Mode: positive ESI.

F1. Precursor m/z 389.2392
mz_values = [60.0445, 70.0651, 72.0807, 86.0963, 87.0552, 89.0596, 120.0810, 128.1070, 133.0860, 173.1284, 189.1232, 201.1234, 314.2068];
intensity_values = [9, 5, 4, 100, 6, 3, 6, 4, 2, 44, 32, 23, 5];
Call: Ion C17H33N4O6+, likely [M+H]+ of C17H32N4O6; structure open. Confidence 0.97. tR 3.9 min.
Annotated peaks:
  60.0445 C2H6NO+
  70.0651 C4H8N+
  72.0807 C4H10N+
  86.0963 C5H12N+
  87.0552 C3H7N2O+
  120.0810 C8H10N+
  173.1284 C8H17N2O2+
  189.1232 C8H17N2O3+
  201.1234 C9H17N2O3+
  314.2068 C15H28N3O4+ (loss of C2H5NO2)
Possible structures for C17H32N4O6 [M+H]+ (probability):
  CC(C)CC(NC(=O)C(N)CO)C(=O)NC(CC(C)C)C(=O)NCC(=O)O (in silico): 12%
  CCC(C)C(NC(=O)C(N)CO)C(=O)NC(CC(C)C)C(=O)NCC(=O)O (in silico): 3%
  something else: 85%

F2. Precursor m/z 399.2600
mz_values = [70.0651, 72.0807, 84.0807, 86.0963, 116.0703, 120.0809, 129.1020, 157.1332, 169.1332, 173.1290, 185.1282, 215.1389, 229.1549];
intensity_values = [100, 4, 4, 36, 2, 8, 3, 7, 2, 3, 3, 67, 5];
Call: Ion C19H35N4O5+, likely [M+H]+ of C19H34N4O5; structure open. Confidence 0.99. tR 3.9 min.
Annotated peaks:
  70.0651 C4H8N+
  72.0807 C4H10N+
  86.0963 C5H12N+
  120.0809 C8H10N+
  157.1332 C8H17N2O+
  215.1389 C10H19N2O3+
  229.1549 C11H21N2O3+
Possible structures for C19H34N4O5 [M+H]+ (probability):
  CCC(C)C(NC(=O)C(C)N)C(=O)N1CCCC1C(=O)NC(C(=O)O)C(C)C (in silico): 13%
  something else: 87%

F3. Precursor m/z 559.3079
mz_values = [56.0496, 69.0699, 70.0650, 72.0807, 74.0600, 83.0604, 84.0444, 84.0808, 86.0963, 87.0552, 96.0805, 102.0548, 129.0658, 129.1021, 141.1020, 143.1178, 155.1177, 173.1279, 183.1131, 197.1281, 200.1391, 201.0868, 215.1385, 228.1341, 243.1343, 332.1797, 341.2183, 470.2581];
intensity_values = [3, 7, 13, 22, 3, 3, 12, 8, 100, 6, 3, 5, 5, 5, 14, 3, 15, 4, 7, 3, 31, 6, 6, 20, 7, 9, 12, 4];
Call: Ion C24H43N6O9+, likely [M+H]+ of C24H42N6O9; structure open. Confidence 0.91. tR 3.9 min.
Annotated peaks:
  69.0699 C5H9+
  70.0650 C4H8N+
  72.0807 C4H10N+
  84.0444 C4H6NO+
  84.0808 C5H10N+
  86.0963 C5H12N+
  87.0552 C3H7N2O+
  102.0548 C4H8NO2+
  129.0658 C5H9N2O2+
  129.1021 C6H13N2O+
  141.1020 C7H13N2O+
  155.1177 C8H15N2O+
  183.1131 C9H15N2O2+
  200.1391 C9H18N3O2+
  201.0868 C8H13N2O4+
  215.1385 C10H19N2O3+
  228.1341 C10H18N3O3+
  341.2183 C16H29N4O4+

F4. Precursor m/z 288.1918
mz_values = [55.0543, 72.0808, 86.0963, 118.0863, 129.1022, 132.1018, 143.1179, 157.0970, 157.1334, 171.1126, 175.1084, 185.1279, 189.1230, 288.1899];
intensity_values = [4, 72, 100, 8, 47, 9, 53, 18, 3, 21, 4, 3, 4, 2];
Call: Ion C13H26N3O4+, likely [M+H]+ of C13H25N3O4; structure open. Confidence 0.98. tR 3.6 min.
Annotated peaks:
  55.0543 C4H7+
  72.0808 C4H10N+
  86.0963 C5H12N+
  118.0863 C5H12NO2+
  129.1022 C6H13N2O+
  132.1018 C6H14NO2+
  143.1179 C7H15N2O+
  157.0970 C7H13N2O2+
  171.1126 C8H15N2O2+
  189.1230 C8H17N2O3+ (loss of C5H9NO)
  288.1899 precursor
Possible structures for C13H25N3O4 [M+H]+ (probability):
  Gly-Ile-Val, CCC(C)C(NC(=O)CN)C(=O)NC(C(=O)O)C(C)C: 23%
  Gly-Leu-Val, CC(C)CC(NC(=O)CN)C(=O)NC(C(=O)O)C(C)C: 7%
  something else: 70%

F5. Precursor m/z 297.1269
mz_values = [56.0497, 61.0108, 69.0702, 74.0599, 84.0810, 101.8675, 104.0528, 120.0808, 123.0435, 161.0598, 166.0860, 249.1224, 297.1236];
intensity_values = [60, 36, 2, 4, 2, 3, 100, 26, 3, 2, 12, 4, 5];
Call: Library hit: H-Met-Phe-OH; C14H20N2O3S; [M+H]+; CSCCC(N)C(=O)NC(Cc1ccccc1)C(=O)O. Isomers are not excluded. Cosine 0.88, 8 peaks. tR 3.8 min.
Annotated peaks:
  56.0497 C3H6N+
  61.0108 C2H5S+
  74.0599 C3H8NO+
  84.0810 C5H10N+
  104.0528 C4H10NS+ from *C(N)CCSC
  120.0808 C8H10N+ phenylalanine immonium
  166.0860 C9H12NO2+ from *NC(Cc1ccccc1)C(=O)O
  249.1224 C13H17N2O3+ (loss of CH4S)
  297.1236 precursor

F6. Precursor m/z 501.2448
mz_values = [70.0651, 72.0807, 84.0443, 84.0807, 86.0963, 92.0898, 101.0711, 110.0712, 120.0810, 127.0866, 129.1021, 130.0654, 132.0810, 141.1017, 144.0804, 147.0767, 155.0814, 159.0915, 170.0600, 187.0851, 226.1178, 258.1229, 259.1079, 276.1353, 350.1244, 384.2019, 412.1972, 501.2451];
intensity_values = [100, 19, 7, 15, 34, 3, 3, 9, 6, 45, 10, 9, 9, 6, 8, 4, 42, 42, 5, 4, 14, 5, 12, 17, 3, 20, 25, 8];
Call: Ion C24H33N6O6+, likely [M+H]+ of C24H32N6O6; structure open. Confidence 0.99. tR 3.7 min.
Annotated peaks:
  70.0651 C4H8N+
  72.0807 C4H10N+
  84.0443 C4H6NO+
  84.0807 C5H10N+
  86.0963 C5H12N+
  110.0712 C5H8N3+
  120.0810 C8H10N+
  127.0866 C6H11N2O+
  129.1021 C6H13N2O+
  130.0654 C9H8N+
  132.0810 C9H10N+
  141.1017 C7H13N2O+
  144.0804 C10H10N+
  155.0814 C7H11N2O2+
  159.0915 C10H11N2+
  170.0600 C11H8NO+
  226.1178 C10H16N3O3+
  258.1229 C14H16N3O2+
  259.1079 C14H15N2O3+
  276.1353 C16H20O4+•
  384.2019 C20H26N5O3+
  412.1972 C21H26N5O4+ (loss of C3H7NO2)
  501.2451 precursor
Possible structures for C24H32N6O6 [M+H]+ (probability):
  CC(NC(=O)C(Cc1c[nH]c2ccccc12)NC(=O)C(C)NC(=O)C1CCCN1C(=O)CN)C(=O)O (in silico): 20%
  something else: 80%

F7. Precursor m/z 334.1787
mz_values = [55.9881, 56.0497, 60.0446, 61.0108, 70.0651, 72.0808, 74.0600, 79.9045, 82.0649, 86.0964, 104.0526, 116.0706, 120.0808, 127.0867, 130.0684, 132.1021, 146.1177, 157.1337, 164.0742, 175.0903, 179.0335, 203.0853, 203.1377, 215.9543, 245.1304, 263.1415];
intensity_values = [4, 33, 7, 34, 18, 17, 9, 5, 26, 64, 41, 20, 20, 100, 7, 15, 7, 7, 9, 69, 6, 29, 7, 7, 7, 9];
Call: Ion C14H28N3O4S+, likely [M+H]+ of C14H27N3O4S; structure open. Confidence 0.97. tR 3.8 min.
Annotated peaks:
  56.0497 C3H6N+
  60.0446 C2H6NO+
  61.0108 C2H5S+
  70.0651 C4H8N+
  72.0808 C4H10N+
  74.0600 C3H8NO+
  82.0649 C5H8N+
  86.0964 C5H12N+
  104.0526 C4H10NS+
  116.0706 C5H10NO2+
  120.0808 C8H10N+
  127.0867 C6H11N2O+
  130.0684 C6H12NS+
  132.1021 C6H14NO2+
  146.1177 C7H16NO2+
  157.1337 C8H17N2O+
  164.0742 C6H14NO2S+
  175.0903 C7H15N2OS+
  179.0335 C9H7O4+
  203.0853 C8H15N2O2S+
  263.1415 C11H23N2O3S+ (loss of C3H5NO)
Possible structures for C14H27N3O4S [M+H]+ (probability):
  Ala-Met-Ile, CCC(C)C(NC(=O)C(CCSC)NC(=O)C(C)N)C(=O)O: 25%
  something else: 75%

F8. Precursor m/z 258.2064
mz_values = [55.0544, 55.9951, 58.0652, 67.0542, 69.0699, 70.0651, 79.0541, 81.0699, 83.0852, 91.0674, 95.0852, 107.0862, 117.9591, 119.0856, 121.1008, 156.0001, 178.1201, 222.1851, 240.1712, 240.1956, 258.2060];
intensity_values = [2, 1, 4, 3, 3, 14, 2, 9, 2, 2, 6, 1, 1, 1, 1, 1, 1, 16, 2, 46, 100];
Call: Ion C14H28NO3+, likely [M+H]+ of C14H27NO3; structure open. Likely class: Fatty Acyls. Confidence 0.98. tR 3.9 min.
Annotated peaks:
  55.0544 C4H7+
  58.0652 C3H8N+
  67.0542 C5H7+
  69.0699 C5H9+
  70.0651 C4H8N+
  79.0541 C6H7+
  81.0699 C6H9+
  95.0852 C7H11+
  222.1851 C14H24NO+ (loss of 2 H2O)
  240.1956 C14H26NO2+ (loss of H2O)
  258.2060 precursor
Possible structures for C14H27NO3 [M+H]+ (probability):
  CC1NC(CCCCCCCC(=O)O)CCC1O: 46%
  something else: 54%

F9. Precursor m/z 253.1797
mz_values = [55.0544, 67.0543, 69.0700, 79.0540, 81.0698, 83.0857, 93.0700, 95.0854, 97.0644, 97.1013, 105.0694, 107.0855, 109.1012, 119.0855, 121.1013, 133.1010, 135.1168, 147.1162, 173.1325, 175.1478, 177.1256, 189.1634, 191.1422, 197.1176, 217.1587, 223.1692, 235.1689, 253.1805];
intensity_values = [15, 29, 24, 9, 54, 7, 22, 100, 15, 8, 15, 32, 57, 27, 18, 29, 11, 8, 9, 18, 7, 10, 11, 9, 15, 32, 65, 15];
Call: Ion C15H25O3+, likely [M+H]+ of C15H24O3; structure open. Confidence 0.86. tR 4.0 min.
Annotated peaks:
  55.0544 C4H7+
  67.0543 C5H7+
  69.0700 C5H9+
  79.0540 C6H7+
  81.0698 C6H9+
  83.0857 C6H11+
  93.0700 C7H9+
  95.0854 C7H11+
  97.0644 C6H9O+
  97.1013 C7H13+
  105.0694 C8H9+
  107.0855 C8H11+
  109.1012 C8H13+
  119.0855 C9H11+
  121.1013 C9H13+
  133.1010 C10H13+
  135.1168 C10H15+
  147.1162 C11H15+
  173.1325 C13H17+ (loss of C2H8O3)
  175.1478 C13H19+ (loss of C2H6O3)
  189.1634 C14H21+ (loss of CH2O2 + H2O)
  191.1422 C13H19O+ (loss of C2H6O2)
  197.1176 C11H17O3+ (loss of C4H8)
  217.1587 C15H21O+ (loss of 2 H2O)
  223.1692 C14H23O2+ (loss of CH2O)
  235.1689 C15H23O2+ (loss of H2O)
  253.1805 precursor

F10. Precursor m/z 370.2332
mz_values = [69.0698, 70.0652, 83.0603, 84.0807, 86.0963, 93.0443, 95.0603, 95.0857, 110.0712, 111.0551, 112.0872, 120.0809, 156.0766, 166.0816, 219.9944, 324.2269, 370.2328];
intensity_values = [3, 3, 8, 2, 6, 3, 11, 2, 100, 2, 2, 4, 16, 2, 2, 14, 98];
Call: Ion formula probably C18H32N3O5+. Confidence 0.84. tR 3.7 min.
Annotated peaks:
  83.0603 C4H7N2+
  86.0963 C5H12N+
  95.0603 C5H7N2+
  110.0712 C5H8N3+
  156.0766 C6H10N3O2+
  324.2269 C17H30N3O3+ (loss of CH2O2)
  370.2328 precursor

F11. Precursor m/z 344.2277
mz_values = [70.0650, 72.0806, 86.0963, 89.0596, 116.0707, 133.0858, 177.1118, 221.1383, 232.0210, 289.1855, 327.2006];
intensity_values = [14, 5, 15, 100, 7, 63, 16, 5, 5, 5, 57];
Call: heptaethylene glycol, OCCOCCOCCOCCOCCOCCOCCO; C14H30O8, [M+NH4]+. No standard was run. Likely class: Organooxygen compounds. Confidence 0.93. tR 3.7 min.
Annotated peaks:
  89.0596 C4H9O2+ from *CCOCCO
  133.0858 C6H13O3+ from *CCOCCOCCO
  177.1118 C8H17O4+ from *CCOCCOCCOCCO
  327.2006 C14H31O8+ (loss of NH3)
Possible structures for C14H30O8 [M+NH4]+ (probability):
  heptaethylene glycol, OCCOCCOCCOCCOCCOCCOCCO: 93%
  something else: 7%

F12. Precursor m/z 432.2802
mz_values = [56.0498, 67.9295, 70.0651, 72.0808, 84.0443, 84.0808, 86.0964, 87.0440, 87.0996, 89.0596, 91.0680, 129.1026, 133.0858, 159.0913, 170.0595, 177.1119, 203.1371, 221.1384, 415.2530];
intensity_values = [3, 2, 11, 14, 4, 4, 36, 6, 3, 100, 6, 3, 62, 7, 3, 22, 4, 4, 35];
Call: The ion is C18H42NO10+. Likely class: Organooxygen compounds. Confidence 1.00. tR 3.9 min.
Annotated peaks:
  87.0440 C4H7O2+
  89.0596 C4H9O2+
  133.0858 C6H13O3+
  177.1119 C8H17O4+
  415.2530 C18H39O10+ (loss of NH3)

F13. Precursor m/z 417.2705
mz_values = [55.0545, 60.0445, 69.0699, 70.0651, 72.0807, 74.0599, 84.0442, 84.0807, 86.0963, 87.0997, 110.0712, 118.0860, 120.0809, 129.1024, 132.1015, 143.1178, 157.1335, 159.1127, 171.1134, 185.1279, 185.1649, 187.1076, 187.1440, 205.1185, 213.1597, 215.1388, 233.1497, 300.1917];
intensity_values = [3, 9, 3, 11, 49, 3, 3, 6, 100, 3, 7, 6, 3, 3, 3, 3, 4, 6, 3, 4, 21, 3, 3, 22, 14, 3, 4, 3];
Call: Ion C19H37N4O6+, likely [M+H]+ of C19H36N4O6; structure open. Likely class: Polypeptides. Confidence 0.95. tR 3.8 min.
Annotated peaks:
  60.0445 C2H6NO+
  70.0651 C4H8N+
  72.0807 C4H10N+
  84.0807 C5H10N+
  86.0963 C5H12N+
  110.0712 C5H8N3+
  118.0860 C5H12NO2+
  159.1127 C7H15N2O2+
  185.1279 C9H17N2O2+
  185.1649 C10H21N2O+
  205.1185 C8H17N2O4+
  213.1597 C11H21N2O2+
  233.1497 C10H21N2O4+

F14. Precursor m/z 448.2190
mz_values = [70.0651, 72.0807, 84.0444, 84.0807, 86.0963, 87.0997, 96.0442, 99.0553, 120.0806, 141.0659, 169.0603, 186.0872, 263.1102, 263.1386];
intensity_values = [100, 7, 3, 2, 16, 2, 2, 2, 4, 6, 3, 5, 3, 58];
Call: Ion C21H30N5O6+, likely [M+H]+ of C21H29N5O6; structure open. Confidence 0.99. tR 3.7 min.
Annotated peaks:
  70.0651 C4H8N+
  72.0807 C4H10N+
  86.0963 C5H12N+
  120.0806 C8H10N+
  141.0659 C6H9N2O2+
  186.0872 C7H12N3O3+
  263.1386 C14H19N2O3+
Possible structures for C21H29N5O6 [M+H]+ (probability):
  CC(NC(=O)C(N)CC(N)=O)C(=O)N1CCCC1C(=O)NC(Cc1ccccc1)C(=O)O (in silico): 13%
  NCC(=O)NC(CCC(N)=O)C(=O)N1CCCC1C(=O)NC(Cc1ccccc1)C(=O)O: 10%
  something else: 77%

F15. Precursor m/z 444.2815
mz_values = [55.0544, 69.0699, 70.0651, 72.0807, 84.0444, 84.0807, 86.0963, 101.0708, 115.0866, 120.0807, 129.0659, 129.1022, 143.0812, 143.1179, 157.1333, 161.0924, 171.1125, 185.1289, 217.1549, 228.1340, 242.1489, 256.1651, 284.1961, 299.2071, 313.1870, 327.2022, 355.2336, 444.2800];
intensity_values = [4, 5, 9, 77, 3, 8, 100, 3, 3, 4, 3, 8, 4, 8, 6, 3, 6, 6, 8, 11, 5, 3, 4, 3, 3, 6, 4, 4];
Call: Ion C20H38N5O6+, likely [M+H]+ of C20H37N5O6; structure open. Confidence 0.95. tR 3.8 min.
Annotated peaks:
  69.0699 C5H9+
  70.0651 C4H8N+
  72.0807 C4H10N+
  84.0807 C5H10N+
  86.0963 C5H12N+
  129.1022 C6H13N2O+
  143.1179 C7H15N2O+
  157.1333 C8H17N2O+
  171.1125 C8H15N2O2+
  185.1289 C9H17N2O2+
  217.1549 C10H21N2O3+
  228.1340 C10H18N3O3+
  242.1489 C11H20N3O3+
  284.1961 C14H26N3O3+
  327.2022 C15H27N4O4+
  355.2336 C17H31N4O4+ (loss of C3H7NO2)
  444.2800 precursor

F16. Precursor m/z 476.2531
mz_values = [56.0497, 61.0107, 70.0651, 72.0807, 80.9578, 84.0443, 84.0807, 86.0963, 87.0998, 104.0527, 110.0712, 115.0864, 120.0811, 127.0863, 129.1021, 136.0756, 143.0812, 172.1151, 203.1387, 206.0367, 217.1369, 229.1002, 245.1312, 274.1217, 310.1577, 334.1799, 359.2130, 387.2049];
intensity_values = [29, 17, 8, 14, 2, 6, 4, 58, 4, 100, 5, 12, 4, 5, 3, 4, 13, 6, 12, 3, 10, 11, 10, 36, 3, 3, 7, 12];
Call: Ion C20H38N5O6S+, likely [M+H]+ of C20H37N5O6S; structure open. Confidence 0.94. tR 3.8 min.
Annotated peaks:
  56.0497 C3H6N+
  61.0107 C2H5S+
  70.0651 C4H8N+
  72.0807 C4H10N+
  84.0443 C4H6NO+
  84.0807 C5H10N+
  86.0963 C5H12N+
  104.0527 C4H10NS+
  110.0712 C5H8N3+
  115.0864 C5H11N2O+
  127.0863 C6H11N2O+
  136.0756 C8H10NO+
  143.0812 C6H11N2O2+
  172.1151 C9H18NS+
  203.1387 C9H19N2O3+
  217.1369 C10H21N2OS+
  245.1312 C11H21N2O2S+
  274.1217 C11H20N3O3S+
  387.2049 C17H31N4O4S+ (loss of C3H7NO2)

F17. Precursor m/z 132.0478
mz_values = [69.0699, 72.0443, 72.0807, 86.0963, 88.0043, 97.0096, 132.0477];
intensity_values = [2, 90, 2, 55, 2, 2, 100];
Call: The ion is C5H10NOS+. Possibly formed in the source. Confidence 0.92. tR 4.0 min.
Annotated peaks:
  72.0443 C3H6NO+ (loss of C2H4S)
  132.0477 precursor

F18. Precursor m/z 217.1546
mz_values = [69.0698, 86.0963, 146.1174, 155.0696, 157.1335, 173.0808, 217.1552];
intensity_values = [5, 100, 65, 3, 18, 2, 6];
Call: Ion C10H21N2O3+, likely [M+H]+ of C10H20N2O3; structure open. Likely class: Carboxylic acids and derivatives. Confidence 0.99. tR 3.7 min.
Annotated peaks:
  69.0698 C5H9+
  86.0963 C5H12N+
  146.1174 C7H16NO2+ (loss of C3H5NO)
  157.1335 C8H17N2O+ (loss of C2H4O2)
  217.1552 precursor

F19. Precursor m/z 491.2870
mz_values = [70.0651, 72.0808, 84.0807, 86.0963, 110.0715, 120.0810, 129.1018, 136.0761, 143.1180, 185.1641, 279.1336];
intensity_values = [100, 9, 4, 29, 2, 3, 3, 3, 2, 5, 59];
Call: Ion C25H39N4O6+, likely [M+H]+ of C25H38N4O6; structure open. Confidence 0.99. tR 3.8 min.
Annotated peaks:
  70.0651 C4H8N+
  72.0808 C4H10N+
  84.0807 C5H10N+
  86.0963 C5H12N+
  185.1641 C10H21N2O+
  279.1336 C14H19N2O4+
Possible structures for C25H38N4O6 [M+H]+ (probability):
  CCC(C)C(N)C(=O)NC(C(=O)N1CCCC1C(=O)NC(Cc1ccc(O)cc1)C(=O)O)C(C)C (in silico): 8%
  CCC(C)C(NC(=O)C(N)C(C)C)C(=O)N1CCCC1C(=O)NC(Cc1ccc(O)cc1)C(=O)O (in silico): 3%
  something else: 89%

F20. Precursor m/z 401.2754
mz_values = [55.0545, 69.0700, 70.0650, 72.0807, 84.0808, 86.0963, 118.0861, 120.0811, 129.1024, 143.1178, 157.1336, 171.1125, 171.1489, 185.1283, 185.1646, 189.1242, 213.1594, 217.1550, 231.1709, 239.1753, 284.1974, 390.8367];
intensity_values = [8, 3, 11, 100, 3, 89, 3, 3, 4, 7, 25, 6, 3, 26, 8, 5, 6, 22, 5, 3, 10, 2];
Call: Ion C19H37N4O5+, likely [M+H]+ of C19H36N4O5; structure open. Confidence 1.00. tR 4.0 min.
Annotated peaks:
  55.0545 C4H7+
  70.0650 C4H8N+
  72.0807 C4H10N+
  86.0963 C5H12N+
  143.1178 C7H15N2O+
  157.1336 C8H17N2O+
  171.1125 C8H15N2O2+
  185.1283 C9H17N2O2+
  185.1646 C10H21N2O+
  189.1242 C8H17N2O3+
  213.1594 C11H21N2O2+
  217.1550 C10H21N2O3+
  231.1709 C11H23N2O3+
  284.1974 C14H26N3O3+
Possible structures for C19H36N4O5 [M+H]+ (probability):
  CCC(C)C(NC(=O)C(C)N)C(=O)NC(C(=O)NC(C(=O)O)C(C)C)C(C)C: 29%
  CC(C)CC(NC(=O)C(C)N)C(=O)NC(C(=O)NC(C(=O)O)C(C)C)C(C)C (in silico): 3%
  something else: 68%

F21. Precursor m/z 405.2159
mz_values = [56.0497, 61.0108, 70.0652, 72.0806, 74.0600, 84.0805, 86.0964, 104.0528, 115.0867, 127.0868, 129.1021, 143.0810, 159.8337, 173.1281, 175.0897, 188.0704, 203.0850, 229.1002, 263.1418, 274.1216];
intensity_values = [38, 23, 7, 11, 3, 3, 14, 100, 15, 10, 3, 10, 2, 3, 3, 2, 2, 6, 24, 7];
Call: Ion C17H33N4O5S+, likely [M+H]+ of C17H32N4O5S; structure open. Confidence 0.99. tR 3.9 min.
Annotated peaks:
  56.0497 C3H6N+
  61.0108 C2H5S+
  70.0652 C4H8N+
  72.0806 C4H10N+
  86.0964 C5H12N+
  104.0528 C4H10NS+
  115.0867 C5H11N2O+
  127.0868 C6H11N2O+
  143.0810 C6H11N2O2+
  229.1002 C10H17N2O2S+
  263.1418 C11H23N2O3S+
  274.1216 C11H20N3O3S+

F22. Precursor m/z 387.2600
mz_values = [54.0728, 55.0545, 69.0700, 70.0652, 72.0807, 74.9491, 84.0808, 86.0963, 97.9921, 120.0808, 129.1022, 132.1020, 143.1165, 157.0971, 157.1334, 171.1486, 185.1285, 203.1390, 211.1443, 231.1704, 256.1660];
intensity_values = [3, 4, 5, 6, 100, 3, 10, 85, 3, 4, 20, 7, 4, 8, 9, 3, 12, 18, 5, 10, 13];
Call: Ion C18H35N4O5+, likely [M+H]+ of C18H34N4O5; structure open. Likely class: Polypeptides. Confidence 0.99. tR 3.9 min.
Annotated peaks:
  69.0700 C5H9+
  70.0652 C4H8N+
  72.0807 C4H10N+
  84.0808 C5H10N+
  86.0963 C5H12N+
  120.0808 C8H10N+
  129.1022 C6H13N2O+
  132.1020 C6H14NO2+
  157.0971 C7H13N2O2+
  157.1334 C8H17N2O+
  185.1285 C9H17N2O2+
  203.1390 C9H19N2O3+
  211.1443 C11H19N2O2+
  231.1704 C11H23N2O3+
  256.1660 C12H22N3O3+
Possible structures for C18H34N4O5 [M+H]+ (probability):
  CCC(C)C(NC(=O)C(NC(=O)C(NC(=O)CN)C(C)C)C(C)C)C(=O)O (in silico): 8%
  CC(C)CC(NC(=O)C(NC(=O)C(NC(=O)CN)C(C)C)C(C)C)C(=O)O (in silico): 3%
  something else: 89%

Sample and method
Organism: Mus musculus
Mass spectrometer: Q Exactive
Genotype: heterozygous Baat knockout
Extract: 70% methanol
Material: feces
Title: BAAT knockout mouse metabolome
Repository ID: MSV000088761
